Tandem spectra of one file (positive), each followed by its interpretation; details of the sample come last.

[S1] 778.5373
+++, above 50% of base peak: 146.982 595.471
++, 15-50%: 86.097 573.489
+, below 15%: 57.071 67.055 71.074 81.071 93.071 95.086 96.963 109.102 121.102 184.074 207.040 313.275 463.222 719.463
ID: C42H78NNaO8P+; most likely C42H78NO8P as [M+Na]+. No structure assigned. Retention 562 s. CE 27.5.
Annotated peaks: 86.097 C5H12N+; 95.086 C7H11+; 146.982 C2H5NaO4P+; 207.040 C5H13NaO5P+; 573.489 C37H65O4+; 719.463 C39H69NaO8P+ (loss of C3H9N)

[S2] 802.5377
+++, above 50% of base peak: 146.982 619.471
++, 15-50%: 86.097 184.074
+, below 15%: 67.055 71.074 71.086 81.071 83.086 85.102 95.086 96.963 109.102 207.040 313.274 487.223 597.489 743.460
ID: C44H78NNaO8P+; most likely C44H78NO8P as [M+Na]+. No structure assigned. Class: Glycerophospholipids. Retention 539 s. CE 27.5.
Annotated peaks: 86.097 C5H12N+; 95.086 C7H11+; 146.982 C2H5NaO4P+; 207.040 C5H13NaO5P+; 313.274 C19H37O3+

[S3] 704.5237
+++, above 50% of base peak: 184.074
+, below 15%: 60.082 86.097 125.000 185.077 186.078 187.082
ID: Lipid: PC 30:1 (C38H74NO8P, [M+H]+). Only the total of carbons and double bonds is known. Retention 513 s. CE 27.5.
Annotated peaks: 86.097 C5H12N+; 184.074 C5H15NO4P+

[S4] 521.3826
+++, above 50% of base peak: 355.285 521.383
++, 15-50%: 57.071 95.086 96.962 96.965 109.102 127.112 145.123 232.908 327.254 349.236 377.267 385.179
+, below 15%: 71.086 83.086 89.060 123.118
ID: C29H54NaO6+; most likely C29H54O6 as [M+Na]+. No structure assigned. Retention 568 s. CE 27.5.
Annotated peaks: 57.071 C4H9+; 71.086 C5H11+; 83.086 C6H11+; 95.086 C7H11+; 109.102 C8H13+; 123.118 C9H15+; 127.112 C8H15O+; 145.123 C8H17O2+; 327.254 C19H35O4+ (loss of C10H19NaO2); 349.236 C19H34NaO4+ (loss of C10H20O2); 355.285 C21H39O4+ (loss of C8H15NaO2); 377.267 C21H38NaO4+ (loss of C8H16O2); 521.383 C29H54NaO6+ precursor

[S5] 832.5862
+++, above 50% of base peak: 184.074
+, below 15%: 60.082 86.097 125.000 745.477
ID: Lipid: PC 40:7 (C48H82NO8P, [M+H]+). Retention 567 s. CE 27.5.
Annotated peaks: 86.097 C5H12N+; 184.074 C5H15NO4P+

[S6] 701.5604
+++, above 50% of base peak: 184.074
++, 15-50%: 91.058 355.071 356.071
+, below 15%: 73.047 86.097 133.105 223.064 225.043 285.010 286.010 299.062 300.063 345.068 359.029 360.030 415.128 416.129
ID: C39H78N2O6P+; most likely C39H77N2O6P as [M+H]+. No structure assigned. Retention 571 s. CE 27.5.
Annotated peaks: 86.097 C5H12N+; 184.074 C5H15NO4P+

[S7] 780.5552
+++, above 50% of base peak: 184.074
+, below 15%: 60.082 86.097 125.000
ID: C44H79NO8P+; most likely C44H78NO8P as [M+H]+. No structure assigned. Class: Glycerophospholipids. Retention 516 s. CE 27.5.
Annotated peaks: 86.097 C5H12N+; 184.074 C5H15NO4P+

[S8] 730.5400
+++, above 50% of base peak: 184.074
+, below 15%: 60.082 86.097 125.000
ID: The ion is C40H77NO8P+. Class: Glycerophospholipids. Retention 527 s. CE 27.5.
Annotated peaks: 86.097 C5H12N+; 184.074 C5H15NO4P+

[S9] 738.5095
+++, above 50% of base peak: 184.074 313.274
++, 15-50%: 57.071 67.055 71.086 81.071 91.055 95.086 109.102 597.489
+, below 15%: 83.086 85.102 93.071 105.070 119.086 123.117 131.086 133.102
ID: The ion is C41H73NO8P+. Class: Glycerophospholipids. Retention 555 s. CE 27.5.
Annotated peaks: 57.071 C4H9+; 67.055 C5H7+; 71.086 C5H11+; 81.071 C6H9+; 83.086 C6H11+; 85.102 C6H13+; 91.055 C7H7+; 93.071 C7H9+; 95.086 C7H11+; 105.070 C8H9+; 109.102 C8H13+; 119.086 C9H11+; 123.117 C9H15+; 131.086 C10H11+; 133.102 C10H13+; 184.074 C5H15NO4P+; 313.274 C19H37O3+; 597.489 C39H65O4+ (loss of C2H8NO4P)

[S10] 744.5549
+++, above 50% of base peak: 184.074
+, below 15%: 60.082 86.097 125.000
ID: C41H79NO8P+; most likely C41H78NO8P as [M+H]+. No structure assigned. Retention 567 s. CE 27.5.
Annotated peaks: 86.097 C5H12N+; 184.074 C5H15NO4P+

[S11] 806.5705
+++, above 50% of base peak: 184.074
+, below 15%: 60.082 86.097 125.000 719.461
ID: [M+H]+ of PC 38:6, C46H80NO8P (rule-based lipid annotation). Retention 570 s. CE 27.5.
Annotated peaks: 86.097 C5H12N+; 184.074 C5H15NO4P+

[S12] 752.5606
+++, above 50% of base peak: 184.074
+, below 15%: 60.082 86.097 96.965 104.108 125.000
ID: The ion is C43H79NO7P+. Retention 582 s. CE 27.5.
Annotated peaks: 86.097 C5H12N+; 184.074 C5H15NO4P+

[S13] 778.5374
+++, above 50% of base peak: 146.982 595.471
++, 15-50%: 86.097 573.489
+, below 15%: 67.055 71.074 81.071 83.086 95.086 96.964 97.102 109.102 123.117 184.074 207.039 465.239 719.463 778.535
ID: C42H78NNaO8P+; most likely C42H78NO8P as [M+Na]+. No structure assigned. Class: Glycerophospholipids. Retention 525 s. CE 27.5.
Annotated peaks: 67.055 C5H7+; 81.071 C6H9+; 86.097 C5H12N+; 95.086 C7H11+; 146.982 C2H5NaO4P+; 207.039 C5H13NaO5P+; 465.239 C23H39NaO6P+; 573.489 C37H65O4+; 719.463 C39H69NaO8P+ (loss of C3H9N); 778.535 C42H78NNaO8P+ precursor

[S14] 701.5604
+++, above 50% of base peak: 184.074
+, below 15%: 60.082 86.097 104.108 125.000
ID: sphingomyelin; SM 34:2;O2; C39H77N2O6P; [M+H]+. Retention 516 s. CE 27.5.
Annotated peaks: 86.097 C5H12N+; 184.074 C5H15NO4P+

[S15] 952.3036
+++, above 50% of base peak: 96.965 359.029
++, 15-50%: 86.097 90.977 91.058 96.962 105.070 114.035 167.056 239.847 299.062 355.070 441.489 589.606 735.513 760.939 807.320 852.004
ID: Not annotated. Retention 552 s. CE 27.5.

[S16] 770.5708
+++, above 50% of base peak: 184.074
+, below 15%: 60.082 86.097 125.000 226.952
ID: The ion is C43H81NO8P+. Retention 574 s. CE 27.5.
Annotated peaks: 86.097 C5H12N+; 184.074 C5H15NO4P+

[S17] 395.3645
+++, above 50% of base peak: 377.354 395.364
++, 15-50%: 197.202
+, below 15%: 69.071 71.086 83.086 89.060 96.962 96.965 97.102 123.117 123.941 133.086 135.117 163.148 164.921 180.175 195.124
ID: Ion formula probably C24H47N2O2+. Retention 554 s. CE 27.5.
Annotated peaks: 69.071 C5H9+; 71.086 C5H11+; 123.117 C9H15+; 135.117 C10H15+; 163.148 C12H19+; 197.202 C12H25N2+ (loss of C12H22O2); 377.354 C24H45N2O+ (loss of H2O); 395.364 C24H47N2O2+ precursor

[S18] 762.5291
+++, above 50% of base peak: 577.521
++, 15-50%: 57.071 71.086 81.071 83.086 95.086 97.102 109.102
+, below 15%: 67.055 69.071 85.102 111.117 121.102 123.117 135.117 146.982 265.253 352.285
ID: The ion is C40H77NO10P+. Retention 572 s. CE 27.5.
Annotated peaks: 57.071 C4H9+; 67.055 C5H7+; 69.071 C5H9+; 71.086 C5H11+; 81.071 C6H9+; 83.086 C6H11+; 85.102 C6H13+; 95.086 C7H11+; 97.102 C7H13+; 109.102 C8H13+; 111.117 C8H15+; 121.102 C9H13+; 123.117 C9H15+; 135.117 C10H15+; 265.253 C18H33O+; 352.285 C21H38NO3+; 577.521 C37H69O4+ (loss of C3H8NO6P)

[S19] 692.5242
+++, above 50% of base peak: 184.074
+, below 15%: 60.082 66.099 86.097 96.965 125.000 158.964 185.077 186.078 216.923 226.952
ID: [M+H]+ of PC 29:0, C37H74NO8P (rule-based lipid annotation). Retention 544 s. CE 27.5.
Annotated peaks: 86.097 C5H12N+; 184.074 C5H15NO4P+

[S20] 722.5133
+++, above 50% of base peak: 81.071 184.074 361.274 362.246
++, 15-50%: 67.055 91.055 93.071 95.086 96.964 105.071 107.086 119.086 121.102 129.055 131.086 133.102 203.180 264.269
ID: The ion is C41H73NO7P+. Retention 565 s. CE 27.5.
Annotated peaks: 67.055 C5H7+; 81.071 C6H9+; 91.055 C7H7+; 93.071 C7H9+; 95.086 C7H11+; 105.071 C8H9+; 107.086 C8H11+; 119.086 C9H11+; 121.102 C9H13+; 129.055 C6H9O3+; 131.086 C10H11+; 133.102 C10H13+; 184.074 C5H15NO4P+; 203.180 C15H23+; 264.269 C18H34N+; 361.274 C23H37O3+; 362.246 C18H37NO4P+

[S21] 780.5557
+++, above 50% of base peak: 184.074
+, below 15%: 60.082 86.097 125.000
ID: C44H79NO8P+; most likely C44H78NO8P as [M+H]+. No structure assigned. Retention 537 s. CE 27.5.
Annotated peaks: 86.097 C5H12N+; 184.074 C5H15NO4P+

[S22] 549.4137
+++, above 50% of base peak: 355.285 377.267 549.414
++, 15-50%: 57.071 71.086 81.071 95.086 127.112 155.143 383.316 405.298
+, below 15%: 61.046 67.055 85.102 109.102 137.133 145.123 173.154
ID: C31H58NaO6+; most likely C31H58O6 as [M+Na]+. No structure assigned. Retention 570 s. CE 27.5.
Annotated peaks: 57.071 C4H9+; 67.055 C5H7+; 71.086 C5H11+; 81.071 C6H9+; 85.102 C6H13+; 95.086 C7H11+; 109.102 C8H13+; 127.112 C8H15O+; 137.133 C10H17+; 145.123 C8H17O2+; 155.143 C10H19O+; 173.154 C10H21O2+; 355.285 C21H39O4+ (loss of C10H19NaO2); 377.267 C21H38NaO4+ (loss of C10H20O2); 383.316 C23H43O4+ (loss of C8H15NaO2); 405.298 C23H42NaO4+ (loss of C8H16O2); 549.414 C31H58NaO6+ precursor

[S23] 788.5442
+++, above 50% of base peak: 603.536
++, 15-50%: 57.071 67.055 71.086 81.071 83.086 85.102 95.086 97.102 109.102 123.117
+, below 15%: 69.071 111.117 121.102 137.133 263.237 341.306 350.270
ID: The ion is C42H79NO10P+. Retention 583 s. CE 27.5.
Annotated peaks: 57.071 C4H9+; 67.055 C5H7+; 69.071 C5H9+; 71.086 C5H11+; 81.071 C6H9+; 83.086 C6H11+; 85.102 C6H13+; 95.086 C7H11+; 97.102 C7H13+; 109.102 C8H13+; 111.117 C8H15+; 121.102 C9H13+; 123.117 C9H15+; 137.133 C10H17+; 263.237 C18H31O+; 341.306 C21H41O3+; 350.270 C21H36NO3+; 603.536 C39H71O4+ (loss of C3H8NO6P)

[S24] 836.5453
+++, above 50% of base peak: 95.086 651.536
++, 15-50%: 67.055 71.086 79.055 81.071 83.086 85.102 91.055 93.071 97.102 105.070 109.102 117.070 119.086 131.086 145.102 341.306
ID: PS 40:6, C46H78NO10P, [M+H]+; phosphatidylserine by its class-specific fragments. Retention 553 s. CE 27.5.
Annotated peaks: 67.055 C5H7+; 71.086 C5H11+; 79.055 C6H7+; 81.071 C6H9+; 83.086 C6H11+; 85.102 C6H13+; 91.055 C7H7+; 93.071 C7H9+; 95.086 C7H11+; 97.102 C7H13+; 105.070 C8H9+; 109.102 C8H13+; 117.070 C9H9+; 119.086 C9H11+; 131.086 C10H11+; 145.102 C11H13+; 341.306 C21H41O3+

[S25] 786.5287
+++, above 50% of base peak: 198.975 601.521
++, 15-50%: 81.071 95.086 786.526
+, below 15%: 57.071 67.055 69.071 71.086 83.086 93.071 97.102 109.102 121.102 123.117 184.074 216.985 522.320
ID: [M+H]+ of PS 36:3, C42H76NO10P (rule-based lipid annotation). Only the total of carbons and double bonds is known. Retention 532 s. CE 27.5.
Annotated peaks: 57.071 C4H9+; 67.055 C5H7+; 69.071 C5H9+; 71.086 C5H11+; 81.071 C6H9+; 83.086 C6H11+; 93.071 C7H9+; 95.086 C7H11+; 97.102 C7H13+; 109.102 C8H13+; 121.102 C9H13+; 123.117 C9H15+; 522.320 C25H49NO8P+; 601.521 C39H69O4+ (loss of C3H8NO6P); 786.526 C42H77NO10P+ precursor

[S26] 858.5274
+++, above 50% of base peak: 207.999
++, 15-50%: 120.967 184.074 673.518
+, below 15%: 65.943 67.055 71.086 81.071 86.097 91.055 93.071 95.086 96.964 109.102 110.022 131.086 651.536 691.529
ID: [M+Na]+ of PS 40:6, C46H78NO10P. Another ion of the same compound would help confirm this. Retention 557 s. CE 27.5.
Annotated peaks: 110.022 C3H5NNaO2+; 207.999 C3H8NNaO6P+

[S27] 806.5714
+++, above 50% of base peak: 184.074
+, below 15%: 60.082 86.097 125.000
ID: [M+H]+ of PC 38:6, C46H80NO8P. Retention 527 s. CE 27.5.
Annotated peaks: 86.097 C5H12N+; 184.074 C5H15NO4P+

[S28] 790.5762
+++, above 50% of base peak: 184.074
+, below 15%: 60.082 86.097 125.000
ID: [M+H]+ of PC O-38:7, C46H80NO7P. Retention 575 s. CE 27.5.
Annotated peaks: 86.097 C5H12N+; 184.074 C5H15NO4P+

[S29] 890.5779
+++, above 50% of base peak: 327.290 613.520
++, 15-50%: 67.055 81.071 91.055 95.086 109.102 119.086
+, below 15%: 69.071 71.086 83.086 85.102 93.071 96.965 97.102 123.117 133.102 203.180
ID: Fragments are those of a phosphatidylinositol. Mass fits PI 37:4, C46H81O13P, as [M+NH4]+. Sum composition; the individual chains are not resolved. Retention 529 s. CE 27.5.
Annotated peaks: 67.055 C5H7+; 69.071 C5H9+; 71.086 C5H11+; 81.071 C6H9+; 83.086 C6H11+; 85.102 C6H13+; 91.055 C7H7+; 93.071 C7H9+; 95.086 C7H11+; 97.102 C7H13+; 109.102 C8H13+; 119.086 C9H11+; 123.117 C9H15+; 133.102 C10H13+; 203.180 C15H23+; 327.290 C20H39O3+; 613.520 C40H69O4+

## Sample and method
Organism: Homo sapiens
MS platform: Thermo Q Exactive Orbitrap
Sample metadata: clinical group: healthy; extract: acetonitrile phase (polar lipids); material: adipose tissue; sample source: Abdominal WAT; extraction phase: ACN; chromatography: Reversed phase; Thermo Accucore C18 (150 x 2.1mm,2.6um)
Project: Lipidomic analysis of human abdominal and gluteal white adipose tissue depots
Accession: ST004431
